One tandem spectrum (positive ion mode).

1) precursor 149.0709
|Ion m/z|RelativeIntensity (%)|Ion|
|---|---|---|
|149.0712|100|C8H9N2O+ (precursor)|
|109.0403|3|C5H5N2O+ loss of C3H4|
|108.0805|4||
|108.0557|5||
|101.0786|3||
|84.0447|3|C4H6NO+ loss of C4H3N|
|80.0499|4|C5H6N+ loss of C3H3NO|
|77.9940|3||
|68.9339|3||
|68.0500|12|C4H6N+ loss of C4H3NO|
|67.0294|3|C3H3N2+ loss of C5H6O|
Call: Composition C8H9N2O+; not identified further. Estimated probability 0.99. It comes off at 7.0 min.

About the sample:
Source given for the study: environmental samples
MS platform: Q Exactive
Preparation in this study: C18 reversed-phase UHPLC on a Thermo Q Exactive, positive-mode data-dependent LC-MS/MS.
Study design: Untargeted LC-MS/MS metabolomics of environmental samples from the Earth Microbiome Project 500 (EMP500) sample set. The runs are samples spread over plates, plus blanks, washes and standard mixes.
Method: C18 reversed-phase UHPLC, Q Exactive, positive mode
Project: EMP 500 Metabolomics
Accession: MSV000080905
